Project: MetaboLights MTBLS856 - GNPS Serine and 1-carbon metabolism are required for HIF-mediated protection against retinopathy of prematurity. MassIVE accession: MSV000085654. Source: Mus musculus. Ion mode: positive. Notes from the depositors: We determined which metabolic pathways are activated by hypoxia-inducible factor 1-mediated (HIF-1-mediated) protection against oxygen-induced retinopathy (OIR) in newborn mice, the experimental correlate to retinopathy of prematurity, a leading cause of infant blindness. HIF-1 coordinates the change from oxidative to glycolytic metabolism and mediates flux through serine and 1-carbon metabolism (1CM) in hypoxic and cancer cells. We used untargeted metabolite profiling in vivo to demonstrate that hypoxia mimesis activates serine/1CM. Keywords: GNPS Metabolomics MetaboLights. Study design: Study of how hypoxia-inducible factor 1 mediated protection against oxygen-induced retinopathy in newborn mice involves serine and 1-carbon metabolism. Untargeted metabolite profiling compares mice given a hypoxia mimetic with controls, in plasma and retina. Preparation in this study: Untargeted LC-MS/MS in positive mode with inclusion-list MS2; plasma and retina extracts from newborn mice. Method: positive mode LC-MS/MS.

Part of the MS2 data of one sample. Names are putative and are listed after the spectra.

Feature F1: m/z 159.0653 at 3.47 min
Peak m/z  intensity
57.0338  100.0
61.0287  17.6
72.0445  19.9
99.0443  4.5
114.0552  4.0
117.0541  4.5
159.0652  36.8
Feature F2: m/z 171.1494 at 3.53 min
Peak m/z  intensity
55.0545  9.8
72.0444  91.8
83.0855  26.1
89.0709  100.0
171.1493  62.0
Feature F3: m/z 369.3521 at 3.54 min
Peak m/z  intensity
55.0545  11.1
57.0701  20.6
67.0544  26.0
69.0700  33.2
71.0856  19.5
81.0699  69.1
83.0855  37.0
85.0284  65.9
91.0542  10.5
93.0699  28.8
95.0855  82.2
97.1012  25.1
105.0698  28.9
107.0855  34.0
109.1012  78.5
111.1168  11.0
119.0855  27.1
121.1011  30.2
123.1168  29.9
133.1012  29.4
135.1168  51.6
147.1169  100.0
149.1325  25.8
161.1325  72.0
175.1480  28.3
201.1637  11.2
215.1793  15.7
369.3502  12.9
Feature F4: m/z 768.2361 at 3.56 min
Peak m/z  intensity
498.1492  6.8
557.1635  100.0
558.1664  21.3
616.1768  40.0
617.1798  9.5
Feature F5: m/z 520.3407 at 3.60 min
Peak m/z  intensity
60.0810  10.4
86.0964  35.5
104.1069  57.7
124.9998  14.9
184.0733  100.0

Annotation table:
F1 (159.0653): The ion is C7H11O4+.
Chance of each structure: Glyceryl diacetate, CC(=O)OCC(CO)OC(C)=O as [M+H-H2O]+: 30%; (3-acetyloxy-2-hydroxypropyl) acetate, CC(=O)OCC(O)COC(C)=O as [M+H-H2O]+: 19%; 2-acetyloxyprop-1-enyl acetate, CC(=O)OC=C(C)OC(C)=O as [M+H]+: 5%; something else: 46%
Assigned peaks: m/z 159.0652 C7H11O4+ (precursor); m/z 117.0541 C5H9O3+; m/z 99.0443 C5H7O2+; m/z 61.0287 C2H5O2+; m/z 57.0338 C3H5O+
F2 (171.1494): C9H19N2O+; most likely C9H18N2O as [M+H]+. No structure assigned.
Chance of each structure for C9H18N2O [M+H]+: 3-Cyclohexyl-1,1-dimethylurea, CN(C)C(=O)NC1CCCCC1: 28%; something else: 72%
Assigned peaks: m/z 171.1493 C9H19N2O+ (precursor); m/z 89.0709 C3H9N2O+; m/z 83.0855 C6H11+; m/z 72.0444 C3H6NO+; m/z 55.0545 C4H7+
F3 (369.3521): The ion is C27H45+. Class: Steroids and steroid derivatives. Confidence 1.00.
Assigned peaks: m/z 369.3502 C27H45+ (precursor); m/z 215.1793 C16H23+; m/z 201.1637 C15H21+; m/z 175.1480 C13H19+; m/z 161.1325 C12H17+; m/z 149.1325 C11H17+; m/z 147.1169 C11H15+; m/z 135.1168 C10H15+; m/z 133.1012 C10H13+; m/z 123.1168 C9H15+; m/z 121.1011 C9H13+; m/z 119.0855 C9H11+; m/z 111.1168 C8H15+; m/z 109.1012 C8H13+; m/z 107.0855 C8H11+; m/z 105.0698 C8H9+; m/z 97.1012 C7H13+; m/z 95.0855 C7H11+; m/z 93.0699 C7H9+; m/z 91.0542 C7H7+; m/z 83.0855 C6H11+; m/z 81.0699 C6H9+; m/z 71.0856 C5H11+; m/z 69.0700 C5H9+; m/z 67.0544 C5H7+; m/z 57.0701 C4H9+; m/z 55.0545 C4H7+
F4 (768.2361): No annotation.
F5 (520.3407): lysophosphatidylcholine; LPC 18:2; C26H50NO7P; [M+H]+.
Assigned peaks: m/z 184.0733 C5H15NO4P+; m/z 124.9998 C2H6O4P+; m/z 104.1069 C5H14NO+; m/z 86.0964 C5H12N+; m/z 60.0810 C3H10N+
